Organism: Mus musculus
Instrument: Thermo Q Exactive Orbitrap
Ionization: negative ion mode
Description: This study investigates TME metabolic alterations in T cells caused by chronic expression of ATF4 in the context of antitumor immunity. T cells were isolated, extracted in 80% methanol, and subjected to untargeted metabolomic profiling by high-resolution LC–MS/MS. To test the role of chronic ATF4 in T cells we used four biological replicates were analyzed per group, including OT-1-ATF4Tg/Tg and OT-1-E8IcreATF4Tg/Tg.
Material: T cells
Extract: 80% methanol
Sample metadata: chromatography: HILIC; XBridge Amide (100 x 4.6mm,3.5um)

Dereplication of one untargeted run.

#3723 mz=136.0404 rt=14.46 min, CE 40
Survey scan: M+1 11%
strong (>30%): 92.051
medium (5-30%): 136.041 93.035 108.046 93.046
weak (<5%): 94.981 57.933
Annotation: Likely formula C7H7NO2 ([M-H]-, ion C7H6NO2-).
Ranked candidates for C7H7NO2 [M-H]-: 5% 2-Aminobenzoic acid, Nc1ccccc1C(=O)O; 3% N-hydroxy-N-phenylformamide, O=CN(O)c1ccccc1; 3% 4-aminobenzoic acid, Nc1ccc(C(=O)O)cc1; 89% other
Assigned peaks: 92.051 = C6H6N- (CO2 lost); 93.035 = C6H5O- (HNCO lost); 108.046 = C6H6NO- (CO lost); 136.041 = precursor

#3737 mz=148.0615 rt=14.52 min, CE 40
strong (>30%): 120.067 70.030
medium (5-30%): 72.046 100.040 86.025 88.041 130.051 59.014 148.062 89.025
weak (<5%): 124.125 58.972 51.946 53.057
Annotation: The ion is C5H10NO4-.
Assigned peaks: 59.014 = C2H3O2- (C3H7NO2 lost); 70.030 = C3H4NO- (C2H6O3 lost); 72.046 = C3H6NO- (C2H4O3 lost); 86.025 = C3H4NO2- (C2H6O2 lost); 88.041 = C3H6NO2- (C2H4O2 lost); 89.025 = C3H5O3- (C2H5NO lost); 100.040 = C4H6NO2- (CH4O2 lost); 120.067 = C4H10NO3- (CO lost); 130.051 = C5H8NO3- (H2O lost); 148.062 = precursor

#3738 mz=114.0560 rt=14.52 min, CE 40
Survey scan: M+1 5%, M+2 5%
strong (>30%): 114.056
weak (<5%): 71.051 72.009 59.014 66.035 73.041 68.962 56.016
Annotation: Likely formula C5H9NO2 ([M-H]-, ion C5H8NO2-).
Ranked candidates for C5H9NO2 [M-H]-: 18% Proline, O=C(O)C1CCCN1; 9% 3-ethylaziridine-2-carboxylic acid, CCC1NC1C(=O)O; 3% N-Allylglycine, C=CCNCC(=O)O; 70% other
Assigned peaks: 59.014 = C2H3O2- (C3H5N lost); 66.035 = C4H4N- (CH4O2 lost); 71.051 = C4H7O- (HNCO lost); 72.009 = C2H2NO2- (C3H6 lost); 114.056 = precursor

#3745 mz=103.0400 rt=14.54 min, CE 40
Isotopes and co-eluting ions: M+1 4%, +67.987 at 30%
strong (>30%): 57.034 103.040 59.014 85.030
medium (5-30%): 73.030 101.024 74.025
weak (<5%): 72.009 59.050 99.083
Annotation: The ion is C4H7O3-.
Assigned peaks: 57.034 = C3H5O- (CH2O2 lost); 59.014 = C2H3O2- (C2H4O lost); 73.030 = C3H5O2- (CH2O lost); 85.030 = C4H5O2- (H2O lost); 103.040 = precursor

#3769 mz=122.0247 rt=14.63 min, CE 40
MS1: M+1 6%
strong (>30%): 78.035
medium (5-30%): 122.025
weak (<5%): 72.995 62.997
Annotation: Likely formula C6H5NO2 ([M-H]-, ion C6H4NO2-).
Ranked candidates for C6H5NO2 [M-H]-: 41% nicotinic acid, O=C(O)c1cccnc1; 8% Isonicotinic acid, O=C(O)c1ccncc1; 51% other
Assigned peaks: 78.035 = C5H4N- (CO2 lost); 122.025 = precursor

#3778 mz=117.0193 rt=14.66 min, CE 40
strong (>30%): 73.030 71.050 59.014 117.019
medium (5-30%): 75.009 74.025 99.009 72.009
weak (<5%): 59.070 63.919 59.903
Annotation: The ion is C4H5O4-.
Assigned peaks: 59.014 = C2H3O2- (C2H2O2 lost); 73.030 = C3H5O2- (CO2 lost); 75.009 = C2H3O3- (C2H2O lost); 99.009 = C4H3O3- (H2O lost); 117.019 = precursor

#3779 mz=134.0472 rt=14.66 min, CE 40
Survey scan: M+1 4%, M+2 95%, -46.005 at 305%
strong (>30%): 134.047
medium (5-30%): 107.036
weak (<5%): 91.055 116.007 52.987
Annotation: The ion is C5H4N5-.
Assigned peaks: 107.036 = C4H3N4- (HCN lost); 134.047 = precursor

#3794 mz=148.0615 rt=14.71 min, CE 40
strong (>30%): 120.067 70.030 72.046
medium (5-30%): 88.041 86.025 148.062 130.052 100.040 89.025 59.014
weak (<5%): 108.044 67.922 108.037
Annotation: The ion is C5H10NO4-.
Assigned peaks: 59.014 = C2H3O2- (C3H7NO2 lost); 70.030 = C3H4NO- (C2H6O3 lost); 72.046 = C3H6NO- (C2H4O3 lost); 86.025 = C3H4NO2- (C2H6O2 lost); 88.041 = C3H6NO2- (C2H4O2 lost); 89.025 = C3H5O3- (C2H5NO lost); 100.040 = C4H6NO2- (CH4O2 lost); 120.067 = C4H10NO3- (CO lost); 130.052 = C5H8NO3- (H2O lost); 148.062 = precursor

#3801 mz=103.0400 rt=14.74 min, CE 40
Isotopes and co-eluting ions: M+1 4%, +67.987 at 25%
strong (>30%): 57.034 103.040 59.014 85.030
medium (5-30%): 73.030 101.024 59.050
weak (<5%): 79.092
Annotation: The ion is C4H7O3-.
Assigned peaks: 57.034 = C3H5O- (CH2O2 lost); 59.014 = C2H3O2- (C2H4O lost); 59.050 = C3H7O- (CO2 lost); 73.030 = C3H5O2- (CH2O lost); 85.030 = C4H5O2- (H2O lost); 103.040 = precursor

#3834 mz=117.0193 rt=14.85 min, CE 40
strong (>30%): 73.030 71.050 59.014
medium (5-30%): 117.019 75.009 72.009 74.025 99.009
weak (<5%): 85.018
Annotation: The ion is C4H5O4-.
Assigned peaks: 59.014 = C2H3O2- (C2H2O2 lost); 73.030 = C3H5O2- (CO2 lost); 75.009 = C2H3O3- (C2H2O lost); 99.009 = C4H3O3- (H2O lost); 117.019 = precursor

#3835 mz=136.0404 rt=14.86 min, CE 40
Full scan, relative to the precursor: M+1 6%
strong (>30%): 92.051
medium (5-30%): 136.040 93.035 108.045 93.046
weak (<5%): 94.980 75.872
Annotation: Likely formula C7H7NO2 ([M-H]-, ion C7H6NO2-).
Ranked candidates for C7H7NO2 [M-H]-: 5% 2-Aminobenzoic acid, Nc1ccccc1C(=O)O; 3% N-hydroxy-N-phenylformamide, O=CN(O)c1ccccc1; 3% 4-aminobenzoic acid, Nc1ccc(C(=O)O)cc1; 89% other
Assigned peaks: 92.051 = C6H6N- (CO2 lost); 93.035 = C6H5O- (HNCO lost); 108.045 = C6H6NO- (CO lost); 136.040 = precursor

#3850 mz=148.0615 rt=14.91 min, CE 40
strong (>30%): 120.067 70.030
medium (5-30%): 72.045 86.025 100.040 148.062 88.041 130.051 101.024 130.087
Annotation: The ion is C5H10NO4-.
Assigned peaks: 70.030 = C3H4NO- (C2H6O3 lost); 72.045 = C3H6NO- (C2H4O3 lost); 86.025 = C3H4NO2- (C2H6O2 lost); 88.041 = C3H6NO2- (C2H4O2 lost); 100.040 = C4H6NO2- (CH4O2 lost); 101.024 = C4H5O3- (CH5NO lost); 120.067 = C4H10NO3- (CO lost); 130.051 = C5H8NO3- (H2O lost); 148.062 = precursor

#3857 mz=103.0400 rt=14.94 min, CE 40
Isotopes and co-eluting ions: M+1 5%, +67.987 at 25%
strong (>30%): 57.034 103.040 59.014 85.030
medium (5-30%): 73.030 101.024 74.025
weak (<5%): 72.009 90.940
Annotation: The ion is C4H7O3-.
Assigned peaks: 57.034 = C3H5O- (CH2O2 lost); 59.014 = C2H3O2- (C2H4O lost); 73.030 = C3H5O2- (CH2O lost); 85.030 = C4H5O2- (H2O lost); 103.040 = precursor

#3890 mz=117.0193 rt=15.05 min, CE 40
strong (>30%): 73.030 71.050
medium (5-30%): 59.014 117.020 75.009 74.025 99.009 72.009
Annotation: The ion is C4H5O4-.
Assigned peaks: 59.014 = C2H3O2- (C2H2O2 lost); 73.030 = C3H5O2- (CO2 lost); 75.009 = C2H3O3- (C2H2O lost); 99.009 = C4H3O3- (H2O lost); 117.020 = precursor

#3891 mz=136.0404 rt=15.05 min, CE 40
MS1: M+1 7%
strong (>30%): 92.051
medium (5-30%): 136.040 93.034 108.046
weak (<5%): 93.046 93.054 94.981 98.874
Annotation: Likely formula C7H7NO2 ([M-H]-, ion C7H6NO2-).
Ranked candidates for C7H7NO2 [M-H]-: 5% 2-Aminobenzoic acid, Nc1ccccc1C(=O)O; 3% N-hydroxy-N-phenylformamide, O=CN(O)c1ccccc1; 3% 4-aminobenzoic acid, Nc1ccc(C(=O)O)cc1; 89% other
Assigned peaks: 92.051 = C6H6N- (CO2 lost); 93.034 = C6H5O- (HNCO lost); 108.046 = C6H6NO- (CO lost); 136.040 = precursor

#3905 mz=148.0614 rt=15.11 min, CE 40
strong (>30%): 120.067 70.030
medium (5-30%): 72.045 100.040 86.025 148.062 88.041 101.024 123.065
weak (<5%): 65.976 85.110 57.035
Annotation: The ion is C5H10NO4-.
Assigned peaks: 70.030 = C3H4NO- (C2H6O3 lost); 72.045 = C3H6NO- (C2H4O3 lost); 86.025 = C3H4NO2- (C2H6O2 lost); 88.041 = C3H6NO2- (C2H4O2 lost); 100.040 = C4H6NO2- (CH4O2 lost); 101.024 = C4H5O3- (CH5NO lost); 120.067 = C4H10NO3- (CO lost); 148.062 = precursor

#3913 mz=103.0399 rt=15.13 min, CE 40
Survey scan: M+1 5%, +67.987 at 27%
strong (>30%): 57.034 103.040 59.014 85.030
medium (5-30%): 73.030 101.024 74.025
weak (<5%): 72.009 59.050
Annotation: The ion is C4H7O3-.
Assigned peaks: 57.034 = C3H5O- (CH2O2 lost); 59.014 = C2H3O2- (C2H4O lost); 59.050 = C3H7O- (CO2 lost); 73.030 = C3H5O2- (CH2O lost); 85.030 = C4H5O2- (H2O lost); 103.040 = precursor

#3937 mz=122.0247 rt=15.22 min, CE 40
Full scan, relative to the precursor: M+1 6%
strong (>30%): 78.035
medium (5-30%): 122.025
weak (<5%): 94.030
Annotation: Likely formula C6H5NO2 ([M-H]-, ion C6H4NO2-). Class: Pyridines and derivatives.
Ranked candidates for C6H5NO2 [M-H]-: 18% nicotinic acid, O=C(O)c1cccnc1; 10% Isonicotinic acid, O=C(O)c1ccncc1; 72% other
Assigned peaks: 78.035 = C5H4N- (CO2 lost); 122.025 = precursor
